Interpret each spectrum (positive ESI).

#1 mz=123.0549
{"masses": [80.0498,96.0444,106.0286,123.0550], "heights": [0.076,0.024,0.005,1.000], "annotation": ["C5H6N+","C5H6NO+","C6H4NO+","precursor"]}
Assignment: C6H6N2O, seen as [M+H]+; assigned to Nicotinamide, NC(=O)c1cccnc1. Likely class: Pyridines and derivatives. Confidence 0.91. Observed at 2.8 min. Energy setting: 35.
Chance of each structure for C6H6N2O [M+H]+: Nicotinamide, NC(=O)c1cccnc1: 0.91; none of these: 0.09

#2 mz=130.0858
{"masses": [70.0656,84.0452,84.0812,95.0495,112.0755,130.0859], "heights": [0.175,0.440,0.231,0.165,0.881,1.000], "annotation": ["C4H8N+","C4H6NO+","C5H10N+","C6H7O+","C6H10NO+","precursor"]}
Assignment: C6H12NO2+; most likely C6H11NO2 as [M+H]+. No structure assigned. Confidence 0.85. Observed at 2.8 min. Energy setting: 35.

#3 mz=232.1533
{"masses": [60.0814,85.0080,85.0286,144.1014,173.0802,232.1535], "heights": [0.061,0.021,1.000,0.037,0.183,0.226], "annotation": ["C3H10N+","","C4H5O2+","C7H14NO2+","C8H13O4+","precursor"]}
Assignment: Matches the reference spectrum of CAR 4:0: C11H22NO4, ion [M]+. Observed at 2.8 min. Energy setting: 35.

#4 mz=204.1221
{"masses": [58.9119,60.0538,69.0703,73.0652,79.1015,83.0495,84.0447,90.0551,97.0655,115.0754,123.0805,126.0548,141.0903,159.1009,169.0861,186.1122,204.1226], "heights": [0.069,0.062,0.170,0.180,0.065,0.506,0.089,1.000,0.076,0.178,0.120,0.200,0.076,0.108,0.108,0.100,0.106], "annotation": ["","","C5H9+","C4H9O+","","C5H7O+","C4H6NO+","C3H8NO2+","C6H9O+","C6H11O2+","C8H11O+","C6H8NO2+","C8H13O2+","C8H15O3+","C9H13O3+","C9H16NO3+","precursor"]}
Assignment: Ion formula C9H18NO4+; adduct and structure open. Likely class: Carboxylic acids and derivatives. Confidence 0.99. Observed at 2.9 min. Energy setting: 35.

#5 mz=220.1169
{"masses": [57.0705,69.0703,72.0448,85.0650,87.0805,90.0551,95.0491,98.0237,100.0394,103.0754,113.0598,116.0340,124.0753,142.0858,160.0964,166.0856,174.1123,184.0962,202.1065,220.1171], "heights": [0.021,0.030,0.095,0.083,0.023,1.000,0.047,0.125,0.036,0.129,0.025,0.187,0.191,0.130,0.049,0.044,0.025,0.340,0.369,0.177], "annotation": ["C4H9+","C5H9+","C3H6NO+","C5H9O+","C5H11O+","C3H8NO2+","C6H7O+","C4H4NO2+","C4H6NO2+","C5H11O2+ from *C(O)C(C)(C)CO","C6H9O2+","C4H6NO3+ from *C(=O)NCCC(=O)O","C7H10NO+","C7H12NO2+","C7H14NO3+ from *CNC(=O)C(O)C(C)(C)CO","C9H12NO2+","C8H16NO3+","C9H14NO3+","C9H16NO4+","precursor"]}
Assignment: [M+H]+, C9H17NO5, CC(C)(CO)C(O)C(=O)NCCC(=O)O, pantothenic acid [level 2]. Compound class: Organic oxygen compounds > Organooxygen compounds. Observed at 2.9 min. Energy setting: 35.

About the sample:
Sample origin: Mus musculus
Instrument: Thermo Q Exactive Orbitrap
Preparation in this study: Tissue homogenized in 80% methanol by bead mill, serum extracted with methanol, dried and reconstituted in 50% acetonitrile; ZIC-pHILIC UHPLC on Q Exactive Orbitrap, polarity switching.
Run details: time: embryonic day 12; material: fetal brain; treatment: 13C-glucose infusion of dam for 3 hours; health: normal pregnancy (euglycemic); genotype: wild type dam
Study: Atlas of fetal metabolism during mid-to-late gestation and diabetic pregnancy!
